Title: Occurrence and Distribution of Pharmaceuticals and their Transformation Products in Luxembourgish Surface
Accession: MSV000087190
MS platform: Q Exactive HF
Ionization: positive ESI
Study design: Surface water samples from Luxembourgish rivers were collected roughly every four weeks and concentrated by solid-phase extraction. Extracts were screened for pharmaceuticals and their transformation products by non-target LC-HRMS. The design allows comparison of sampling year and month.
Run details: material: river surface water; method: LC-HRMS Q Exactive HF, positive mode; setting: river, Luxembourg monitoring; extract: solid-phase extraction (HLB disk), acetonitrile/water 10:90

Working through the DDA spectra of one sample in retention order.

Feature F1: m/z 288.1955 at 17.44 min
[[288.195, 37] (C18H26NO2+ (precursor))|[270.279, 33]|[145.101, 361] (C11H13+)|[119.086, 37]|[106.086, 999] (C4H12NO2+)|[99.081, 36]|[88.076, 256] (C4H10NO+)|[86.060, 486] (C4H8NO+)|[85.101, 107] (C6H13+)|[71.086, 179] (C5H11+)|[70.065, 48] (C4H8N+)|[57.070, 173] (C4H9+)]
-> Ion formula probably C18H26NO2+. Estimated probability 0.51.

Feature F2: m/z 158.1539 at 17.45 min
[[158.154, 999] (C9H20NO+ (precursor))|[116.107, 12] (C6H14NO+ (loss of C3H6))|[102.091, 71] (C5H12NO+ (loss of C4H8))|[100.076, 8] (C5H10NO+ (loss of C4H10))|[95.086, 12]|[88.076, 144] (C4H10NO+ (loss of C5H10))|[81.070, 6] (C6H9+ (loss of C3H11NO))|[74.060, 34] (C3H8NO+ (loss of C6H12))|[71.086, 18] (C5H11+ (loss of C4H9NO))|[69.070, 7] (C5H9+ (loss of C4H11NO))|[57.070, 27] (C4H9+)]
-> Level 3: related to the [M+H]+ ion of Perlargonic acid, CCCCCCCCC(=O)O, with +HN -O (-0.9840 Da). That gives C9H19NO ([M+H]+). Probably O replaced by NH (such as acid to amide); the site is not known. The scaffold is a hypothesis.

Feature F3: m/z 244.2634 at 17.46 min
[[244.264, 999] (C15H34NO+ (precursor))|[181.067, 17]|[85.101, 112] (C6H13+)|[71.086, 190] (C5H11+)|[62.060, 380] (C2H8NO+)|[57.070, 202] (C4H9+)]
-> Ion formula C15H34NO+; adduct and structure open. Estimated probability 1.00.

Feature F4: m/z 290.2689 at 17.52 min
[[290.269, 999] (C16H36NO3+ (precursor))|[272.259, 20] (C16H34NO2+ (loss of H2O))|[242.248, 308] (C15H32NO+ (loss of CH4O2))|[122.081, 105] (C4H12NO3+)|[118.086, 28] (C5H12NO2+)|[88.076, 22] (C4H10NO+)|[86.060, 14] (C4H8NO+)|[74.060, 72] (C3H8NO+)|[71.086, 15] (C5H11+)|[58.065, 40] (C3H8N+)|[57.070, 20] (C4H9+)|[56.050, 36] (C3H6N+)]
-> C16H36NO3+; most likely C16H35NO3 as [M+H]+. No structure assigned. Estimated probability 0.90.
Structure candidates for C16H35NO3 [M+H]+, most likely first: N,N-bis(2-hydroxyethyl)dodecan-1-amine oxide, CCCCCCCCCCCC[N+]([O-])(CCO)CCO (0.49) | none of these (0.51)

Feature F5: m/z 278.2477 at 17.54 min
[[278.248, 328] (C18H32NO+ (precursor))|[261.221, 999] (C18H29O+ (loss of NH3))|[243.211, 606] (C18H27+ (loss of H2O + NH3))|[177.164, 271] (C13H21+)|[163.148, 351] (C12H19+)|[149.133, 372] (C11H17+)|[135.117, 355] (C10H15+)|[123.117, 359] (C9H15+)|[121.101, 384] (C9H13+)|[109.101, 583] (C8H13+)|[107.086, 276] (C8H11+)|[95.086, 773] (C7H11+)|[81.070, 806] (C6H9+)|[67.054, 402] (C5H7+)]
-> Ion formula C18H32NO+; adduct and structure open. Estimated probability 0.96.

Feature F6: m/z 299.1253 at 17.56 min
[[299.126, 999] (C16H20NaO4+ (precursor))|[281.190, 62]|[281.156, 91]|[253.196, 39]|[253.160, 80]|[211.149, 35]|[185.133, 35] (C14H17+)|[157.102, 37] (C12H13+)|[155.086, 39] (C12H11+)|[145.101, 45] (C11H13+)|[129.052, 117] (C4H10NaO3+)|[109.101, 45] (C8H13+)|[107.086, 42] (C8H11+)|[95.086, 46] (C7H11+)]
-> Ion formula C16H20NaO4+; adduct and structure open. Another ion of the same compound would help confirm this. Estimated probability 0.95.

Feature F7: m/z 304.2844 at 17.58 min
[[304.285, 745] (C17H38NO3+ (precursor))|[256.263, 72] (C16H34NO+ (loss of CH4O2))|[122.081, 999] (C4H12NO3+)|[118.086, 49] (C5H12NO2+)|[88.076, 38]|[86.060, 84] (C4H8NO+)|[85.101, 221] (C6H13+)|[74.060, 360] (C3H8NO+)|[71.086, 355] (C5H11+)|[58.065, 214] (C3H8N+)|[57.070, 371] (C4H9+)|[56.050, 171] (C3H6N+)]
-> Ion formula C17H38NO3+; adduct and structure open. Estimated probability 0.96.

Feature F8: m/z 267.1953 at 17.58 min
[[267.195, 873] (C16H27O3+ (precursor))|[249.185, 999] (C16H25O2+ (loss of H2O))|[137.096, 229] (C9H13O+)|[123.081, 192] (C8H11O+)|[121.101, 253] (C9H13+)|[109.101, 270] (C8H13+)|[109.065, 174] (C7H9O+)|[107.086, 285] (C8H11+)|[95.086, 295] (C7H11+)|[95.049, 385] (C6H7O+)|[93.070, 212] (C7H9+)|[85.065, 214] (C5H9O+)|[81.070, 293] (C6H9+)|[69.070, 177] (C5H9+)]
-> Ion formula C16H27O3+; adduct and structure open. Estimated probability 1.00.

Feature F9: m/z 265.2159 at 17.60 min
[[205.123, 905]|[191.107, 510]|[177.128, 920] (C12H17O+ (loss of C5H12O))|[163.112, 313] (C11H15O+)|[151.148, 920] (C11H19+)|[149.133, 397] (C11H17+)|[123.117, 312] (C9H15+)|[123.081, 488] (C8H11O+)|[111.117, 619] (C8H15+)|[109.101, 912] (C8H13+)|[97.065, 421] (C6H9O+)|[95.086, 873] (C7H11+)|[73.065, 313] (C4H9O+)|[69.070, 999] (C5H9+)]
-> Ion formula C17H29O2+; adduct and structure open. Estimated probability 1.00.

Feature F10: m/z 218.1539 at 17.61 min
[[218.154, 999] (C14H20NO+ (precursor))|[201.128, 68] (C14H17O+ (loss of NH3))|[183.117, 54] (C14H15+ (loss of H2O + NH3))|[173.133, 48] (C13H17+ (loss of CH3NO))|[159.117, 79] (C12H15+ (loss of C2H5NO))|[157.101, 59] (C12H13+ (loss of C2H7NO))|[156.074, 14]|[126.092, 13] (C7H12NO+ (loss of C7H8))|[119.086, 290] (C9H11+ (loss of C5H9NO))|[112.076, 19] (C6H10NO+)|[70.065, 15] (C4H8N+)|[69.070, 15] (C5H9+)]
-> Ion formula C14H20NO+; adduct and structure open. Estimated probability 0.99.

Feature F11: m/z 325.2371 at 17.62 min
[[293.212, 144] (C18H29O3+ (loss of CH4O))|[289.216, 999] (C19H29O2+ (loss of 2 H2O))|[279.233, 175] (C18H31O2+ (loss of CH2O2))|[271.205, 207] (C19H27O+ (loss of 3 H2O))|[261.222, 606] (C18H29O+ (loss of CH2O2 + H2O))|[177.128, 281] (C12H17O+)|[155.107, 174] (C9H15O2+)|[151.148, 549] (C11H19+)|[151.112, 146] (C10H15O+)|[137.096, 346] (C9H13O+)|[121.101, 241] (C9H13+)|[113.060, 158] (C6H9O2+)|[109.101, 189] (C8H13+)|[95.086, 152] (C7H11+)]
-> Ion formula C19H33O4+; adduct and structure open. Estimated probability 0.98.

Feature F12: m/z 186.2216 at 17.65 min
[[186.222, 999] (C12H28N+ (precursor))|[158.105, 29]|[85.101, 284] (C6H13+)|[81.070, 25]|[71.086, 498] (C5H11+)|[57.070, 651] (C4H9+)]
-> Ion formula C12H28N+; adduct and structure open. Estimated probability 1.00.

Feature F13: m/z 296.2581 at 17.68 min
[[279.232, 797] (C18H31O2+ (loss of NH3))|[153.128, 526] (C10H17O+)|[149.133, 388] (C11H17+)|[135.117, 518] (C10H15+)|[133.101, 449] (C10H13+)|[123.117, 363] (C9H15+)|[121.101, 472] (C9H13+)|[113.096, 831] (C7H13O+)|[109.101, 808] (C8H13+)|[95.086, 999] (C7H11+)|[85.101, 590] (C6H13+)|[81.070, 985] (C6H9+)|[69.070, 388] (C5H9+)|[67.054, 570] (C5H7+)]
-> Ion formula C18H34NO2+; adduct and structure open. Estimated probability 1.00.

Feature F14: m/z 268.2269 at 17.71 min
[[251.201, 447] (C16H27O2+ (loss of NH3))|[233.190, 408] (C16H25O+ (loss of H2O + NH3))|[223.206, 245] (C15H27O+ (loss of CH3NO))|[127.112, 999] (C8H15O+)|[125.096, 284] (C8H13O+)|[121.101, 328] (C9H13+)|[113.096, 419] (C7H13O+)|[109.101, 389] (C8H13+)|[107.086, 253] (C8H11+)|[95.086, 295] (C7H11+)|[86.060, 223] (C4H8NO+)|[85.101, 237] (C6H13+)|[81.070, 271] (C6H9+)|[57.070, 746] (C4H9+)]
-> Ion formula C16H30NO2+; adduct and structure open. Estimated probability 0.99.

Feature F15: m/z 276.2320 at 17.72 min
[[276.232, 397] (C18H30NO+ (precursor))|[259.206, 999] (C18H27O+ (loss of NH3))|[241.195, 582] (C18H25+ (loss of H2O + NH3))|[217.195, 316] (C16H25+ (loss of C2H5NO))|[175.148, 548] (C13H19+)|[161.133, 600] (C12H17+)|[149.133, 404] (C11H17+)|[147.117, 508] (C11H15+)|[135.117, 435] (C10H15+)|[133.101, 330] (C10H13+)|[121.101, 313] (C9H13+)|[119.086, 297] (C9H11+)|[107.086, 262] (C8H11+)|[81.070, 255] (C6H9+)]
-> Ion formula C18H30NO+; adduct and structure open. Estimated probability 0.98.

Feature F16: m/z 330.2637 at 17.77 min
[[277.217, 999] (C18H29O2+ (loss of 2 H2O + NH3))|[259.206, 462] (C18H27O+ (loss of H9NO3))|[179.143, 864] (C12H19O+)|[173.118, 668] (C9H17O3+)|[159.102, 508] (C8H15O3+)|[158.118, 633] (C8H16NO2+)|[153.091, 651] (C9H13O2+)|[125.096, 693] (C8H13O+)|[121.101, 777] (C9H13+)|[109.101, 588] (C8H13+)|[95.086, 787] (C7H11+)|[87.044, 489] (C4H7O2+)|[81.070, 462] (C6H9+)|[57.070, 533] (C4H9+)]
-> Ion formula C18H36NO4+; adduct and structure open. Estimated probability 1.00.

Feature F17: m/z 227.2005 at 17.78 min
[[199.112, 358]|[191.180, 660] (C14H23+ (loss of 2 H2O))|[151.148, 999] (C11H19+ (loss of C3H8O2))|[149.133, 470] (C11H17+ (loss of C3H10O2))|[135.117, 497]|[123.117, 945] (C9H15+)|[121.101, 533] (C9H13+)|[109.101, 855] (C8H13+)|[107.086, 477] (C8H11+)|[95.086, 829] (C7H11+)|[90.977, 983]|[83.086, 398] (C6H11+)|[69.070, 828] (C5H9+)|[57.070, 539] (C4H9+)]
-> C14H27O2+; most likely C14H26O2 as [M+H]+. No structure assigned. Estimated probability 0.91.

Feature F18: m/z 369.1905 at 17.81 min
[[351.192, 66]|[277.144, 126] (C16H21O4+ (loss of C3H8O3))|[263.128, 146] (C15H19O4+)|[249.149, 111] (C15H21O3+)|[235.133, 131] (C14H19O3+)|[231.138, 51] (C15H19O2+)|[231.102, 182]|[221.118, 39]|[207.138, 41] (C13H19O2+)|[203.107, 999] (C13H15O2+)|[175.112, 319] (C12H15O+)|[159.117, 46] (C12H15+)|[157.102, 42] (C12H13+)|[147.117, 106] (C11H15+)]
-> C19H29O7+; most likely C19H28O7 as [M+H]+. No structure assigned. Estimated probability 0.95.

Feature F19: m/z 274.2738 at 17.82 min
[[274.274, 999] (C16H36NO2+ (precursor))|[226.253, 37] (C15H32N+ (loss of CH4O2))|[92.071, 829] (C3H10NO2+)|[88.076, 120] (C4H10NO+)|[85.101, 96] (C6H13+)|[74.060, 47] (C3H8NO+)|[71.086, 142] (C5H11+)|[57.070, 150] (C4H9+)|[56.050, 57] (C3H6N+)]
-> C16H36NO2+; most likely C16H35NO2 as [M+H]+. No structure assigned. Estimated probability 0.76.

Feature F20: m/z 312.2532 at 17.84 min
[[295.227, 619] (C18H31O3+ (loss of NH3))|[294.244, 83]|[277.216, 999] (C18H29O2+ (loss of H2O + NH3))|[259.206, 76] (C18H27O+ (loss of 2 H2O + NH3))|[169.122, 71]|[165.128, 214] (C11H17O+)|[151.112, 72] (C10H15O+)|[121.102, 64] (C9H13+)|[113.096, 113]|[109.101, 115] (C8H13+)|[95.086, 77] (C7H11+)|[85.101, 71]|[81.070, 88] (C6H9+)|[57.070, 87] (C4H9+)]
-> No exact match. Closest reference: 5-(1,2,4a,5-tetramethyl-7-oxo-3,4,8,8a-tetrahydro-2H-naphthalen-1-yl)-3-methylpentanoic acid, CC1=CC(=O)CC2C1(C)CCC(C)C2(C)CCC(C)CC(=O)O ([M+NH4]+ 338.2690), shifted by -26.0157 (-C2H2). So [M+NH4]+ of C18H30O3. Treat the relationship as a lead only.

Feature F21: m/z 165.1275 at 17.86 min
[[165.128, 999] (C11H17O+ (precursor))|[147.117, 81] (C11H15+ (loss of H2O))|[137.133, 224] (C10H17+ (loss of CO))|[137.030, 63]|[133.035, 67]|[123.117, 122] (C9H15+ (loss of C2H2O))|[123.081, 121] (C8H11O+ (loss of C3H6))|[123.044, 84]|[119.019, 207]|[109.101, 159] (C8H13+ (loss of C3H4O))|[107.086, 71] (C8H11+ (loss of C3H6O))|[104.964, 77]|[95.086, 201] (C7H11+ (loss of C4H6O))|[81.070, 112] (C6H9+ (loss of C5H8O))]
-> Ion formula C11H17O+; adduct and structure open. Estimated probability 1.00.

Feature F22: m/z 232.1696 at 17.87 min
[[232.170, 999] (C15H22NO+ (precursor))|[204.081, 19]|[147.117, 22] (C11H15+ (loss of C4H7NO))|[126.092, 114] (C7H12NO+)|[119.086, 120] (C9H11+)|[105.034, 23] (C7H5O+)|[100.076, 11] (C5H10NO+)|[98.060, 70] (C5H8NO+)|[86.060, 53] (C4H8NO+)]
-> C15H22NO+; most likely C15H21NO as [M+H]+. No structure assigned. Estimated probability 0.96.

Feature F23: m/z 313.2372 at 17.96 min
[[313.236, 308] (C18H33O4+ (precursor))|[295.171, 220]|[278.220, 274]|[231.211, 251] (C17H27+ (loss of CH6O4))|[178.946, 618]|[151.148, 180] (C11H19+)|[149.133, 230] (C11H17+)|[135.117, 252] (C10H15+)|[123.117, 392] (C9H15+)|[121.101, 224] (C9H13+)|[109.101, 999] (C8H13+)|[107.086, 171] (C8H11+)|[95.086, 403] (C7H11+)|[83.086, 347] (C6H11+)]
-> Ion formula C18H33O4+; adduct and structure open. Estimated probability 0.99.

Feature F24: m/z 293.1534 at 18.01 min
[[293.154, 314] (C20H21O2+ (precursor))|[275.201, 334]|[247.206, 374]|[161.096, 741] (C11H13O+)|[159.081, 281] (C11H11O+)|[157.101, 253] (C12H13+)|[133.065, 999] (C9H9O+)|[131.086, 336] (C10H11+)|[109.101, 179] (C8H13+)|[105.070, 258] (C8H9+)|[95.086, 176] (C7H11+)|[91.054, 515] (C7H7+)|[81.070, 185] (C6H9+)|[57.070, 204] (C4H9+)]
-> Ion formula C20H21O2+; adduct and structure open. Estimated probability 0.98.

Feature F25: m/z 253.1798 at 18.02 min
[[253.179, 411] (C15H25O3+ (precursor))|[235.169, 164] (C15H23O2+ (loss of H2O))|[235.113, 121]|[211.169, 158] (C13H23O2+ (loss of C2H2O))|[197.118, 999] (C11H17O3+ (loss of C4H8))|[179.107, 194] (C11H15O2+ (loss of C4H10O))|[141.055, 566] (C7H9O3+)|[121.101, 114] (C9H13+)|[109.101, 187] (C8H13+)|[98.984, 142]|[95.086, 155] (C7H11+)|[81.070, 165] (C6H9+)|[69.070, 109] (C5H9+)|[57.070, 278] (C4H9+)]
-> C15H25O3+; most likely C15H24O3 as [M+H]+. No structure assigned. Estimated probability 0.91.

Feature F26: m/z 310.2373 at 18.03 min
[[310.236, 332] (C18H32NO3+ (precursor))|[293.211, 999] (C18H29O3+ (loss of NH3))|[292.227, 142] (C18H30NO2+ (loss of H2O))|[275.201, 240] (C18H27O2+ (loss of H2O + NH3))|[265.217, 56] (C17H29O2+ (loss of CH3NO))|[247.206, 285] (C17H27O+ (loss of CH5NO2))|[163.112, 70] (C11H15O+)|[149.096, 73] (C10H13O+)|[127.112, 103] (C8H15O+)|[121.101, 49] (C9H13+)|[95.086, 54] (C7H11+)|[85.065, 50] (C5H9O+)|[81.070, 55] (C6H9+)|[57.070, 90] (C4H9+)]
-> Ion formula C18H32NO3+; adduct and structure open. Estimated probability 1.00.

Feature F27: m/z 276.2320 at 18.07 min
[[276.232, 382] (C18H30NO+ (precursor))|[259.206, 999] (C18H27O+ (loss of NH3))|[241.195, 471] (C18H25+ (loss of H2O + NH3))|[217.195, 522] (C16H25+ (loss of C2H5NO))|[175.148, 562] (C13H19+)|[171.117, 185]|[163.148, 207] (C12H19+)|[161.133, 567] (C12H17+)|[149.133, 253] (C11H17+)|[147.117, 320] (C11H15+)|[135.117, 231] (C10H15+)|[133.101, 224] (C10H13+)|[121.101, 217] (C9H13+)|[119.086, 202] (C9H11+)]
-> Ion formula C18H30NO+; adduct and structure open. Estimated probability 0.98.

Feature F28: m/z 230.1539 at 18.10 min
[[230.154, 999] (C15H20NO+ (precursor))|[213.128, 606] (C15H17O+ (loss of NH3))|[212.144, 42] (C15H18N+ (loss of H2O))|[202.159, 89] (C14H20N+ (loss of CO))|[185.133, 77] (C14H17+ (loss of CH3NO))|[174.128, 51] (C12H16N+ (loss of C3H4O))|[159.117, 66] (C12H15+ (loss of C3H5NO))|[147.117, 53] (C11H15+ (loss of C4H5NO))|[145.101, 147] (C11H13+ (loss of C4H7NO))|[133.101, 171] (C10H13+ (loss of C5H7NO))|[124.076, 351] (C7H10NO+)|[119.086, 460] (C9H11+)|[96.045, 38] (C5H6NO+)|[81.070, 55] (C6H9+)]
-> C15H20NO+; most likely C15H19NO as [M+H]+. No structure assigned. Estimated probability 0.71.

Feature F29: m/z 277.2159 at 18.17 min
[[277.216, 999] (C18H29O2+ (precursor))|[179.143, 993] (C12H19O+ (loss of C6H10O))|[165.128, 303] (C11H17O+)|[135.117, 208] (C10H15+)|[133.101, 275] (C10H13+)|[121.101, 237] (C9H13+)|[109.101, 249] (C8H13+)|[107.086, 209] (C8H11+)|[95.086, 269] (C7H11+)|[95.049, 405] (C6H7O+)|[93.070, 249] (C7H9+)|[81.070, 267] (C6H9+)|[67.054, 228] (C5H7+)|[57.070, 395] (C4H9+)]
-> Ion formula C18H29O2+; adduct and structure open. Possibly formed in the source. Estimated probability 1.00.

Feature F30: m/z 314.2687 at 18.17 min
[[279.232, 569] (C18H31O2+ (loss of H2O + NH3))|[261.221, 523] (C18H29O+ (loss of 2 H2O + NH3))|[243.211, 347] (C18H27+ (loss of H9NO3))|[178.946, 883]|[147.117, 404] (C11H15+)|[135.117, 426] (C10H15+)|[123.117, 418] (C9H15+)|[119.085, 373] (C9H11+)|[109.101, 795] (C8H13+)|[95.086, 999] (C7H11+)|[86.060, 984]|[81.070, 724] (C6H9+)|[69.070, 434] (C5H9+)|[67.054, 393] (C5H7+)]
-> Ion formula C18H36NO3+; adduct and structure open. Estimated probability 1.00.

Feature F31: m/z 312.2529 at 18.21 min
[[295.229, 388]|[277.217, 999] (C18H29O2+ (loss of H2O + NH3))|[187.123, 441]|[179.143, 635] (C12H19O+)|[135.117, 182] (C10H15+)|[133.101, 195] (C10H13+)|[127.112, 383] (C8H15O+)|[123.117, 214] (C9H15+)|[121.101, 201] (C9H13+)|[109.101, 380] (C8H13+)|[95.086, 320] (C7H11+)|[81.070, 309] (C6H9+)|[67.054, 222] (C5H7+)|[57.070, 363] (C4H9+)]
-> Ion formula C18H34NO3+; adduct and structure open. Estimated probability 1.00.

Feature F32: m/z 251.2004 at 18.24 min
[[251.201, 584] (C16H27O2+ (precursor))|[233.190, 142] (C16H25O+ (loss of H2O))|[223.076, 276]|[195.081, 286]|[167.086, 277]|[141.091, 146] (C8H13O2+)|[135.117, 278] (C10H15+)|[119.086, 145] (C9H11+)|[109.101, 289] (C8H13+)|[99.081, 999] (C6H11O+)|[95.086, 525] (C7H11+)|[81.070, 450] (C6H9+)|[71.086, 802] (C5H11+)|[67.054, 191] (C5H7+)]
-> Ion formula C16H27O2+; adduct and structure open. Estimated probability 1.00.

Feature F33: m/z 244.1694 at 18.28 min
[[244.170, 999] (C16H22NO+ (precursor))|[202.123, 80] (C13H16NO+ (loss of C3H6))|[181.067, 41]|[159.117, 73] (C12H15+ (loss of C4H7NO))|[145.101, 23] (C11H13+ (loss of C5H9NO))|[138.092, 158] (C8H12NO+)|[131.086, 16] (C10H11+)|[119.086, 228] (C9H11+)|[112.076, 13] (C6H10NO+)|[105.034, 13] (C7H5O+)|[98.060, 108] (C5H8NO+)|[86.060, 16] (C4H8NO+)|[62.060, 45] (C2H8NO+)|[57.070, 18] (C4H9+)]
-> Ion formula C16H22NO+; adduct and structure open. Estimated probability 0.94.
